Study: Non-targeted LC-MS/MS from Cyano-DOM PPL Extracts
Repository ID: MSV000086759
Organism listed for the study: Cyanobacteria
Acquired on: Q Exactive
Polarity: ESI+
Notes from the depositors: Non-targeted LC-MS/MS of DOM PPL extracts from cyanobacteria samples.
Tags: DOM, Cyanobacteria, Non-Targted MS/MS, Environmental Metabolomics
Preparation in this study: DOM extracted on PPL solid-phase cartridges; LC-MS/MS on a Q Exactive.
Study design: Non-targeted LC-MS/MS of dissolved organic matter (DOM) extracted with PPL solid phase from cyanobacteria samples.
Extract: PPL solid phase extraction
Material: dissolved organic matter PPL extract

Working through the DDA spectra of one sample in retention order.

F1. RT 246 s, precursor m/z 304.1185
[258.1111,1.000] <C15H16NO3+>;[304.1172,0.863] <C16H18NO5+ precursor>;[286.1053,0.162];[230.1160,0.120];[164.0705,0.089] <C9H10NO2+>;[216.1021,0.049] <C13H14NO2+>;[138.0912,0.049] <C8H12NO+>;[122.0585,0.044];
[190.0861,0.034];[244.0966,0.031]
Which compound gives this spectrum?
Composition C16H18NO5+; not identified further. Estimated probability 1.00.

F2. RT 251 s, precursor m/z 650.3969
[89.0599,1.000] <C4H9O2+>;[133.0859,0.711] <C6H13O3+>;[103.0393,0.621] <C4H7O3+>;[99.0807,0.264] <C6H11O+>;[177.1120,0.229] <C8H17O4+>;[87.0442,0.220] <C4H7O2+>;[633.3703,0.155] <C28H57O15+>;[187.1328,0.138] <C10H19O3+>;
[143.1067,0.130] <C8H15O2+>;[81.0700,0.097] <C6H9+>;[231.1592,0.063] <C12H23O4+>;[131.0701,0.059] <C6H11O3+>;[73.0284,0.059] <C3H5O2+>;[147.0653,0.057] <C6H11O4+>;[103.0756,0.041] <C5H11O2+>;[221.1387,0.039];
[59.0493,0.037];[107.0705,0.037]
Which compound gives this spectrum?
C28H60NO15+; most likely C28H56O15 as [M+NH4]+. No structure assigned. Estimated probability 0.96.

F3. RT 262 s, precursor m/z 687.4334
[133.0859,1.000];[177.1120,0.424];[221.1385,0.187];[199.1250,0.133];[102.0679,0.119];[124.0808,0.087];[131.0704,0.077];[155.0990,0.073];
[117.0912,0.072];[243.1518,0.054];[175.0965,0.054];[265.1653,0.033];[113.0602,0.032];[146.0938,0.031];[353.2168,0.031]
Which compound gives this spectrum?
Unassigned.

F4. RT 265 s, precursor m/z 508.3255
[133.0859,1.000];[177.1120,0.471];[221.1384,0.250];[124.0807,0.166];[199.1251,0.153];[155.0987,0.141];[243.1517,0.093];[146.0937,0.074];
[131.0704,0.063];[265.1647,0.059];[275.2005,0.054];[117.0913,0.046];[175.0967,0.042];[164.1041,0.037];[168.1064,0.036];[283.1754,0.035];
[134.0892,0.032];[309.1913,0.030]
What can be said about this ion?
No confident match or formula.

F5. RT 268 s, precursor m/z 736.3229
[128.1434,1.000] <C8H18N+>;[70.0652,0.973] <C4H8N+>;[388.1172,0.403];[180.0687,0.367] <C6H14NO3S+>;[736.3218,0.341] <C34H50N5O11S+ precursor>;[324.1194,0.262] <C14H18N3O6+>;[296.0880,0.245] <C12H14N3O6+>;[343.1326,0.209];
[99.0556,0.199] <C4H7N2O+>;[510.2620,0.149];[279.1340,0.111] <C14H19N2O4+>;[136.0754,0.109] <C8H10NO+>;[672.3254,0.103];[88.0394,0.098] <C3H6NO2+>;[168.1384,0.096] <C10H18NO+>;[555.2490,0.083];
[251.1032,0.075] <C12H15N2O4+>;[194.0815,0.067] <C10H12NO3+>
What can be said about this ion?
C34H50N5O11S+; most likely C34H49N5O11S as [M+H]+. No structure assigned. Estimated probability 0.96.
Candidates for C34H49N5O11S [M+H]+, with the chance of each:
0.14 CCCCCCCC(N)C(O)C(=O)NC(Cc1ccc(O)cc1)C(=O)N(C)C(CC[S+](C)[O-])C(=O)NC(Cc1ccc(O)c([N+](=O)[O-])c1)C(=O)O (in silico)
0.86 other

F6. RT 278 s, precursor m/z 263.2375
[95.0858,1.000] <C7H11+>;[263.2373,0.670] <C18H31O+ precursor>;[81.0700,0.629] <C6H9+>;[245.2265,0.602] <C18H29+>;[139.1117,0.558] <C9H15O+>;[109.1015,0.494] <C8H13+>;[189.1636,0.461] <C14H21+>;[121.1013,0.438] <C9H13+>;
[149.1325,0.358] <C11H17+>;[107.0858,0.316] <C8H11+>;[135.1168,0.309] <C10H15+>;[69.0699,0.295] <C5H9+>;[123.1169,0.286] <C9H15+>;[137.1324,0.252] <C10H17+>;[175.1480,0.243] <C13H19+>;[133.1012,0.205] <C10H13+>;
[119.0857,0.199] <C9H11+>;[93.0702,0.194] <C7H9+>
Annotation?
Composition C18H31O+; not identified further. Estimated probability 0.99.

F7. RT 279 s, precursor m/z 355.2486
[355.2467,1.000] <C20H35O5+ precursor>;[95.0494,0.369] <C6H7O+>;[81.0700,0.299] <C6H9+>;[95.0858,0.272] <C7H11+>;[319.2272,0.207] <C20H31O3+>;[107.0858,0.190] <C8H11+>;[337.2382,0.178] <C20H33O4+>;[109.1015,0.177] <C8H13+>;
[121.1014,0.174] <C9H13+>;[125.0963,0.163] <C8H13O+>;[137.0961,0.163] <C9H13O+>;[71.0492,0.163] <C4H7O+>;[135.1167,0.153] <C10H15+>;[165.0912,0.153] <C10H13O2+>;[119.0856,0.148] <C9H11+>;[123.0806,0.144] <C8H11O+>;
[97.0651,0.141] <C6H9O+>;[133.1013,0.138] <C10H13+>
What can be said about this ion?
Composition C20H35O5+; not identified further. Estimated probability 1.00.

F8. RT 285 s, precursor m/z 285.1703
[211.0963,1.000] <C11H15O4+>;[139.0752,0.914] <C8H11O2+>;[137.1323,0.884] <C10H17+>;[195.1377,0.830] <C12H19O2+>;[165.0910,0.702] <C10H13O2+>;[221.1538,0.674] <C14H21O2+>;[227.1278,0.583] <C12H19O4+>;[267.1606,0.562] <C15H23O4+>;
[241.1435,0.493] <C13H21O4+>;[95.0858,0.452] <C7H11+>;[249.1488,0.442] <C15H21O3+>;[203.1430,0.432] <C14H19O+>;[81.0700,0.378] <C6H9+>;[93.0701,0.377] <C7H9+>;[193.0857,0.368];[121.1014,0.296] <C9H13+>;
[223.1329,0.291] <C13H19O3+>;[123.0805,0.289] <C8H11O+>
Identity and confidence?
C15H25O5+; most likely C15H24O5 as [M+H]+. No structure assigned. Estimated probability 0.92.

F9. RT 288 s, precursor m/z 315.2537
[93.0702,1.000] <C7H9+>;[133.1012,0.988] <C10H13+>;[99.0807,0.955] <C6H11O+>;[151.1118,0.895] <C10H15O+>;[81.0700,0.840] <C6H9+>;[95.0858,0.735] <C7H11+>;[109.1015,0.678] <C8H13+>;[279.2321,0.613] <C18H31O2+>;
[121.1013,0.577] <C9H13+>;[169.1223,0.549] <C10H17O2+>;[107.0858,0.500] <C8H11+>;[135.1168,0.490] <C10H15+>;[123.1169,0.422] <C9H15+>;[69.0699,0.417] <C5H9+>;[85.0650,0.404] <C5H9O+>;[125.0961,0.399] <C8H13O+>;
[97.0651,0.379] <C6H9O+>;[261.2214,0.344] <C18H29O+>
Which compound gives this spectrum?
Composition C18H35O4+; not identified further. Estimated probability 1.00.

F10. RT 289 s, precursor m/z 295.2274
[125.0962,1.000] <C8H13O+>;[109.1014,0.851] <C8H13+>;[95.0858,0.767] <C7H11+>;[277.2165,0.727] <C18H29O2+>;[295.2271,0.682] <C18H31O3+ precursor>;[173.1323,0.623];[81.0700,0.619] <C6H9+>;[121.1013,0.590] <C9H13+>;
[107.0858,0.516] <C8H11+>;[133.1012,0.511] <C10H13+>;[93.0702,0.497] <C7H9+>;[135.1167,0.455] <C10H15+>;[71.0491,0.419] <C4H7O+>;[123.1168,0.416] <C9H15+>;[123.0805,0.413] <C8H11O+>;[119.0856,0.376] <C9H11+>;
[137.0960,0.362] <C9H13O+>;[85.0649,0.357] <C5H9O+>
Best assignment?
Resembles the [M+H]+ spectrum of 1-methyl-4-(6-methylhept-5-en-2-yl)-2,3-dioxabicyclo[2.2.2]oct-5-ene (CC(C)=CCCC(C)C12C=CC(C)(CC1)OO2, m/z 237.1849); the precursor differs by +C3H6O. (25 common, 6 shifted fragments) Likely C18H30O3, observed as [M+H]+. The formula is firmer than the structure.

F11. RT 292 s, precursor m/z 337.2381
[337.2379,1.000] <C20H33O4+ precursor>;[125.0962,0.525] <C8H13O+>;[319.2259,0.518] <C20H31O3+>;[95.0858,0.450] <C7H11+>;[109.1015,0.412] <C8H13+>;[107.0859,0.403] <C8H11+>;[81.0700,0.399] <C6H9+>;[101.0600,0.379];
[93.0701,0.374] <C7H9+>;[301.2159,0.370] <C20H29O2+>;[123.0808,0.333] <C8H11O+>;[97.0651,0.329] <C6H9O+>;[137.0961,0.321] <C9H13O+>;[121.1015,0.318] <C9H13+>;[111.0806,0.299] <C7H11O+>;[149.0965,0.287] <C10H13O+>;
[95.0493,0.283] <C6H7O+>;[163.1117,0.275] <C11H15O+>
Best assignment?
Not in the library, but it fragments like FA 18:4;O offset by +44.0262 = +C2H4O. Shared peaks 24, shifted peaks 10. Likely C20H32O4, observed as [M+H]+. The scaffold is a hypothesis.

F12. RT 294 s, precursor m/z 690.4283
[89.0599,1.000] <C4H9O2+>;[99.0443,0.650] <C5H7O2+>;[133.0859,0.634] <C6H13O3+>;[177.1120,0.210] <C8H17O4+>;[87.0443,0.159] <C4H7O2+>;[99.0807,0.150] <C6H11O+>;[73.0285,0.119] <C3H5O2+>;[673.4008,0.102] <C31H61O15+>;
[81.0700,0.081] <C6H9+>;[117.0547,0.076] <C5H9O3+>;[391.2319,0.070];[435.2581,0.065];[55.0181,0.054] <C3H3O+>;[303.1809,0.048] <C15H27O6+>;[131.0703,0.046] <C6H11O3+>;[347.2062,0.046] <C17H31O7+>;
[143.1067,0.044] <C8H15O2+>;[161.0803,0.039]
What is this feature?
C31H64NO15+; most likely C31H60O15 as [M+NH4]+. No structure assigned. Estimated probability 0.97.
Candidates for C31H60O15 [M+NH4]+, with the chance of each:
0.19 C#CCOCCOCCOCCOCCOCCOCCOCCOCCOCCOCCOCCOCCOCCOCCO
0.06 C=CC(=O)OCCOCCOCCOCCOCCOCCOCCOCCOCCOCCOCCOCCOCCOCC
0.75 other

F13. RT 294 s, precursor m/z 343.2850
[81.0700,1.000] <C6H9+>;[109.1014,0.687] <C8H13+>;[95.0858,0.684] <C7H11+>;[121.1012,0.556] <C9H13+>;[85.0649,0.464] <C5H9O+>;[93.0702,0.458] <C7H9+>;[123.1169,0.457] <C9H15+>;[69.0699,0.412];
[107.0858,0.411] <C8H11+>;[135.1168,0.391] <C10H15+>;[99.0807,0.379] <C6H11O+>;[147.1169,0.345] <C11H15+>;[105.0701,0.324] <C8H9+>;[149.1325,0.282] <C11H17+>;[153.1274,0.254];[161.1324,0.251] <C12H17+>;
[225.1850,0.238] <C14H25O2+>;[307.2631,0.235] <C20H35O2+>
What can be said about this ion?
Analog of FA 20:2; mass difference +34.0055, +H2O2. (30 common, 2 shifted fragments) That gives C20H38O4 ([M+H]+). Treat the relationship as a lead only.

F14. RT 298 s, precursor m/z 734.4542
[99.0443,1.000] <C5H7O2+>;[89.0599,0.988] <C4H9O2+>;[133.0859,0.639] <C6H13O3+>;[99.0808,0.180] <C6H11O+>;[177.1121,0.173] <C8H17O4+>;[87.0443,0.164] <C4H7O2+>;[73.0286,0.098] <C3H5O2+>;[717.4224,0.071] <C33H65O16+>;
[81.0700,0.062] <C6H9+>;[117.0546,0.059] <C5H9O3+>;[143.1066,0.057] <C8H15O2+>;[55.0181,0.051] <C3H3O+>;[131.0705,0.047] <C6H11O3+>;[175.0965,0.047] <C8H15O4+>;[187.1320,0.043] <C10H19O3+>;[391.2314,0.041] <C19H35O8+>;
[73.0648,0.031]
What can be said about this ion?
C33H68NO16+; most likely C33H64O16 as [M+NH4]+. No structure assigned. Estimated probability 0.96.

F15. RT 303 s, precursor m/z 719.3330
[70.0652,1.000] <C4H8N+>;[136.0756,0.433] <C8H10NO+>;[538.2573,0.210];[349.2122,0.128] <C19H29N2O4+>;[343.1323,0.118];[474.2582,0.109];[180.0691,0.090] <C6H14NO3S+>;[251.1034,0.068] <C12H15N2O4+>;
[99.0556,0.067] <C4H7N2O+>;[279.1350,0.057] <C14H19N2O4+>;[377.2094,0.055];[186.1492,0.051] <C10H20NO2+>;[321.2173,0.047] <C18H29N2O3+>;[331.2016,0.040]
Which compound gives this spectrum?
C35H51N4O10S+; most likely C35H50N4O10S as [M+H]+. No structure assigned. Class: Peptidomimetics. Estimated probability 0.99.

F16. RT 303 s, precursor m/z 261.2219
[261.2214,1.000] <C18H29O+ precursor>;[243.2108,0.790] <C18H27+>;[217.1954,0.242] <C16H25+>;[95.0857,0.240] <C7H11+>;[109.1014,0.218] <C8H13+>;[187.1481,0.204] <C14H19+>;[173.1325,0.187] <C13H17+>;[135.1167,0.181] <C10H15+>;
[121.1013,0.180] <C9H13+>;[203.1795,0.173] <C15H23+>;[133.1011,0.170] <C10H13+>;[119.0855,0.166] <C9H11+>;[147.1169,0.165] <C11H15+>;[81.0700,0.146] <C6H9+>;[107.0859,0.144] <C8H11+>;[123.1170,0.130] <C9H15+>;
[161.1324,0.128] <C12H17+>;[159.1168,0.128] <C12H15+>
Annotation?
Composition C18H29O+; not identified further. Estimated probability 1.00.

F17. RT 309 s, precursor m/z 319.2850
[109.1014,1.000] <C8H13+>;[265.2527,0.902] <C18H33O+>;[95.0858,0.857] <C7H11+>;[123.1169,0.845] <C9H15+>;[81.0700,0.738] <C6H9+>;[69.0699,0.616] <C5H9+>;[137.1323,0.538] <C10H17+>;[283.2632,0.456] <C18H35O2+>;
[247.2422,0.451] <C18H31+>;[83.0856,0.372] <C6H11+>;[71.0492,0.345] <C4H7O+>;[191.1792,0.330];[121.1013,0.324] <C9H13+>;[135.1168,0.317] <C10H15+>;[179.1793,0.310];[97.1015,0.302] <C7H13+>;
[177.1636,0.282];[99.0807,0.271] <C6H11O+>
What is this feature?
C18H39O4+; most likely C18H38O4 as [M+H]+. No structure assigned. Estimated probability 0.94.

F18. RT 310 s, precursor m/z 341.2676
[341.2666,1.000] <C20H37O4+ precursor>;[121.1013,0.234] <C9H13+>;[109.1014,0.189] <C8H13+>;[81.0700,0.188] <C6H9+>;[95.0858,0.138] <C7H11+>;[107.0858,0.137] <C8H11+>;[133.1011,0.116] <C10H13+>;[93.0702,0.114] <C7H9+>;
[147.1169,0.106] <C11H15+>;[119.0856,0.100] <C9H11+>;[123.1170,0.097] <C9H15+>;[135.1168,0.092] <C10H15+>;[69.0699,0.091] <C5H9+>;[71.0492,0.087] <C4H7O+>;[323.2587,0.087] <C20H35O3+>;[201.1635,0.083];
[127.1118,0.079] <C8H15O+>;[305.2476,0.078] <C20H33O2+>
What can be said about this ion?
Composition C20H37O4+; not identified further. Estimated probability 1.00.

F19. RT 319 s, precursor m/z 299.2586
[109.1014,1.000] <C8H13+>;[95.0858,0.891] <C7H11+>;[81.0700,0.725] <C6H9+>;[123.1169,0.535] <C9H15+>;[281.2475,0.533] <C18H33O2+>;[177.1638,0.494];[121.1013,0.487] <C9H13+>;[107.0858,0.437] <C8H11+>;
[107.0495,0.345] <C7H7O+>;[281.1748,0.344];[69.0699,0.331] <C5H9+>;[245.1538,0.323];[125.0962,0.311] <C8H13O+>;[135.1169,0.309] <C10H15+>;[137.0960,0.308] <C9H13O+>;[189.1638,0.308];
[83.0856,0.307] <C6H11+>;[263.2368,0.306] <C18H31O+>
Identity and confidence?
Composition C18H35O3+; not identified further. Estimated probability 0.98.

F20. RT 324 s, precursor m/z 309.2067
[273.1852,1.000] <C18H25O2+>;[291.1953,0.737] <C18H27O3+>;[309.2058,0.732] <C18H29O4+ precursor>;[59.0494,0.500];[123.0806,0.344] <C8H11O+>;[119.0858,0.300] <C9H11+>;[109.1014,0.275] <C8H13+>;[95.0858,0.275] <C7H11+>;
[81.0701,0.266] <C6H9+>;[125.0963,0.249] <C8H13O+>;[133.1011,0.246] <C10H13+>;[107.0860,0.233] <C8H11+>;[121.1013,0.229] <C9H13+>;[97.0651,0.200] <C6H9O+>;[161.0961,0.188] <C11H13O+>;[245.1906,0.187] <C17H25O+>;
[93.0702,0.178] <C7H9+>;[85.0651,0.177] <C5H9O+>
What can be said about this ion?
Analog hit: FA 18:2;O3 | [M+H-2H2O]+ | delta +15.9949 | +O. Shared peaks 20, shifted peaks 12. Ion formula C18H29O4+. The formula is firmer than the structure.

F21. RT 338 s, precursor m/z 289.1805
[289.1799,1.000] <C18H25O3+ precursor>;[271.1695,0.639] <C18H23O2+>;[229.1587,0.307] <C16H21O+>;[187.1115,0.265] <C13H15O+>;[253.1587,0.238] <C18H21O+>;[231.1381,0.182];[109.1014,0.180] <C8H13+>;[159.1171,0.164] <C12H15+>;
[107.0858,0.151] <C8H11+>;[211.1481,0.143] <C16H19+>;[109.0653,0.133];[119.0857,0.128] <C9H11+>;[95.0859,0.121] <C7H11+>;[135.0807,0.113] <C9H11O+>;[213.1274,0.112] <C15H17O+>;[133.1008,0.111] <C10H13+>;
[81.0700,0.105] <C6H9+>;[137.0957,0.100] <C9H13O+>
Best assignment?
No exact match. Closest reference: medrysone, CC(=O)C1CCC2C3CC(C)=C4CC(=O)CCC4(C)C3C(O)CC12C ([M+H]+ 345.2424), shifted by -56.0626 (-C4H8). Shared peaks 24, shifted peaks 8. Likely C18H24O3, observed as [M+H]+. The scaffold is a hypothesis.

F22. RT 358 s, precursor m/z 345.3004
[95.0857,1.000] <C7H11+>;[81.0700,0.994] <C6H9+>;[109.1014,0.921] <C8H13+>;[309.2788,0.849] <C20H37O2+>;[291.2685,0.654] <C20H35O+>;[123.1169,0.567] <C9H15+>;[149.1326,0.519] <C11H17+>;[107.0858,0.453] <C8H11+>;
[69.0699,0.444] <C5H9+>;[327.2892,0.440] <C20H39O3+>;[135.1172,0.379] <C10H15+>;[279.2682,0.356] <C19H35O+>;[163.1481,0.355] <C12H19+>;[121.1015,0.338] <C9H13+>;[137.1322,0.290] <C10H17+>;[93.0701,0.278] <C7H9+>;
[139.1119,0.232] <C9H15O+>;[99.0808,0.225] <C6H11O+>
What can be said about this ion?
C20H41O4+; most likely C20H40O4 as [M+H]+. No structure assigned. Estimated probability 0.88.

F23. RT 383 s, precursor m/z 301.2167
[301.2155,1.000] <C20H29O2+ precursor>;[151.1118,0.812] <C10H15O+>;[123.1169,0.447] <C9H15+>;[283.2056,0.263] <C20H27O+>;[161.0963,0.137] <C11H13O+>;[81.0699,0.126] <C6H9+>;[109.1016,0.108] <C8H13+>;[133.0644,0.092] <C9H9O+>;
[95.0858,0.080] <C7H11+>;[213.1276,0.077] <C15H17O+>;[187.1111,0.074] <C13H15O+>;[69.0700,0.065] <C5H9+>;[227.1423,0.063] <C16H19O+>;[177.0903,0.061] <C11H13O2+>;[159.0800,0.059] <C11H11O+>;[173.0953,0.055] <C12H13O+>;
[121.1007,0.053] <C9H13+>;[133.1009,0.053] <C10H13+>
Which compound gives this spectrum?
Composition C20H29O2+; not identified further. Estimated probability 1.00.

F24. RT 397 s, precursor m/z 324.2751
[59.0493,1.000] <C3H7O+>;[74.0965,0.486];[115.1119,0.220] <C7H15O+>;[173.1535,0.189] <C10H21O2+>;[307.2482,0.142] <C16H35O5+>;[57.0701,0.114] <C4H9+>;[251.1468,0.109];[117.0912,0.076] <C6H13O2+>
Annotation?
Composition C16H38NO5+; not identified further. Class: Organooxygen compounds. Estimated probability 0.98.

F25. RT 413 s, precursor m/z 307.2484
[89.0599,1.000] <C4H9O2+>;[195.1225,0.519] <C8H19O5+>;[73.0649,0.510] <C4H9O+>;[133.0860,0.420] <C6H13O3+>;[71.0856,0.310] <C5H11+>;[57.0701,0.241] <C4H9+>;[74.0683,0.156];[249.1823,0.116];
[123.1167,0.086] <C9H15+>;[107.0706,0.080] <C4H11O3+>;[177.1126,0.080] <C8H17O4+>;[81.0699,0.079] <C6H9+>;[145.1222,0.077] <C8H17O2+>;[55.0546,0.069] <C4H7+>;[151.0966,0.063] <C6H15O4+>;[146.1260,0.059];
[95.0858,0.056] <C7H11+>;[69.0698,0.055] <C5H9+>
Best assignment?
C16H35O5+; most likely C16H34O5 as [M+H]+. No structure assigned. Class: Organooxygen compounds. Estimated probability 0.99.
Candidates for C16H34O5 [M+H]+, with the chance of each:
0.42 CCCCCCCCOCCOCCOCCOCCO
0.58 other

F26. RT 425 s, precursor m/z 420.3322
[195.1225,1.000] <C8H19O5+>;[135.1167,0.686] <C10H15+>;[89.0599,0.450];[191.1792,0.346] <C14H23+>;[133.0858,0.251];[95.0858,0.240] <C7H11+>;[130.1590,0.203];[74.0965,0.198];
[107.0858,0.185] <C8H11+>;[109.1013,0.185] <C8H13+>;[121.1014,0.177] <C9H13+>;[153.1273,0.162] <C10H17O+>;[97.0651,0.121] <C6H9O+>;[151.0964,0.113] <C6H15O4+>;[93.0700,0.107] <C7H9+>;[83.0858,0.106] <C6H11+>;
[57.0700,0.096] <C4H9+>;[149.1322,0.086] <C11H17+>
Best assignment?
Composition C22H46NO6+; not identified further. Estimated probability 0.97.

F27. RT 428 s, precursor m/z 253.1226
[235.1119,1.000] <C17H15O+>;[253.1224,0.947] <C17H17O2+ precursor>;[175.0753,0.937] <C11H11O2+>;[203.1794,0.617];[101.0422,0.455];[147.1169,0.293];[204.1873,0.281];[95.0858,0.271] <C7H11+>;
[107.0858,0.238] <C8H11+>;[121.1012,0.231] <C9H13+>;[109.1012,0.217];[133.1011,0.198] <C10H13+>;[135.1167,0.186];[119.0857,0.171] <C9H11+>;[69.0698,0.151] <C5H9+>;[161.1324,0.141];
[149.1330,0.125];[134.1091,0.116]
Which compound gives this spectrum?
C17H17O2+; most likely C17H16O2 as [M+H]+. No structure assigned. Estimated probability 0.96.

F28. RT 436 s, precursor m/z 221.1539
[221.1539,1.000] <C14H21O2+ precursor>;[153.0911,0.459] <C9H13O2+>;[139.0752,0.375] <C8H11O2+>;[165.0911,0.364] <C10H13O2+>;[151.1117,0.118] <C10H15O+>;[69.0700,0.077] <C5H9+>;[123.1168,0.073] <C9H15+>;[107.0858,0.060] <C8H11+>;
[125.0599,0.057] <C7H9O2+>;[176.1439,0.057];[203.1435,0.045] <C14H19O+>;[109.1019,0.045] <C8H13+>;[151.0756,0.044] <C9H11O2+>;[81.0699,0.040] <C6H9+>;[109.0651,0.039] <C7H9O+>;[97.1014,0.036] <C7H13+>;
[147.1171,0.036] <C11H15+>;[148.1123,0.034]
Best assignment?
C14H21O2+; most likely C14H20O2 as [M+H]+. No structure assigned. Estimated probability 0.94.

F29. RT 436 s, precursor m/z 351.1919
[182.0447,1.000] <C8H8NO4+>;[170.1539,0.327] <C10H20NO+>;[351.1911,0.302] <C18H27N2O5+ precursor>;[153.1275,0.174] <C10H17O+>;[135.1169,0.108] <C10H15+>;[114.0916,0.050] <C6H12NO+>;[151.1118,0.048] <C10H15O+>;[69.0699,0.046] <C5H9+>;
[97.0652,0.038];[81.0700,0.037];[100.0761,0.035];[95.0858,0.033];[107.0858,0.031]
Identity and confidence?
C18H27N2O5+; most likely C18H26N2O5 as [M+H]+. No structure assigned. Estimated probability 0.94.
Candidates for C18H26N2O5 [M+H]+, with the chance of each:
0.10 COc1cc(CNC(=O)CCCCC=CC(C)C)cc([N+](=O)[O-])c1O (in silico)
0.90 other

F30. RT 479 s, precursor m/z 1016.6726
[89.0599,1.000] <C4H9O2+>;[133.0860,0.676] <C6H13O3+>;[87.0443,0.434] <C4H7O2+>;[277.2161,0.301] <C18H29O2+>;[1016.6700,0.257] <C50H98NO19+ precursor>;[233.1902,0.247] <C16H25O+>;[177.1124,0.183] <C8H17O4+>;[131.0702,0.143] <C6H11O3+>;
[121.0648,0.122] <C8H9O+>;[147.0803,0.104] <C10H11O+>;[175.0971,0.087] <C8H15O4+>;[999.6431,0.077] <C50H95O19+>;[165.0916,0.066] <C10H13O2+>;[221.1392,0.066] <C10H21O5+>;[73.0648,0.056] <C4H9O+>;[321.2423,0.053] <C20H33O3+>;
[259.2062,0.049] <C18H27O+>;[117.0910,0.047] <C6H13O2+>
Identity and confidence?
C50H98NO19+; most likely C50H94O19 as [M+NH4]+. No structure assigned. Class: Benzene and substituted derivatives. Estimated probability 0.90.
Candidates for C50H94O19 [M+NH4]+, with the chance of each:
0.48 CC(C)(C)CC(C)(C)c1ccc(OCCOCCOCCOCCOCCOCCOCCOCCOCCOCCOCCOCCOCCOCCOCCOCCOCCOCCO)cc1
0.21 CCCCCCCCc1ccc(OCCOCCOCCOCCOCCOCCOCCOCCOCCOCCOCCOCCOCCOCCOCCOCCOCCOCCO)cc1
0.31 other

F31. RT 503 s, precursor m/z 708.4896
[89.0598,1.000] <C4H9O2+>;[133.0858,0.636] <C6H13O3+>;[57.0701,0.490] <C4H9+>;[277.2162,0.300] <C18H29O2+>;[233.1900,0.257] <C16H25O+>;[87.0442,0.216] <C4H7O2+>;[177.1121,0.198] <C8H17O4+>;[121.0649,0.157] <C8H9O+>;
[708.4894,0.147] <C36H70NO12+ precursor>;[691.4627,0.114] <C36H67O12+>;[165.0909,0.113] <C10H13O2+>;[147.0805,0.104] <C10H11O+>;[131.0703,0.087] <C6H11O3+>;[175.0964,0.056] <C8H15O4+>;[321.2425,0.055] <C20H33O3+>;[149.0961,0.047] <C10H13O+>;
[221.1382,0.043] <C10H21O5+>;[191.1063,0.034]
Best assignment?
C36H70NO12+; most likely C36H66O12 as [M+NH4]+. No structure assigned. Class: Benzene and substituted derivatives. Estimated probability 0.97.
Candidates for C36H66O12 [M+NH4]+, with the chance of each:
0.62 Octoxynol-11, CC(C)(C)CC(C)(C)c1ccc(OCCOCCOCCOCCOCCOCCOCCOCCOCCOCCOCCO)cc1
0.03 CCCCCCCCc1ccc(OCCOCCOCCOCCOCCOCCOCCOCCOCCOCCOCCO)cc1
0.35 other
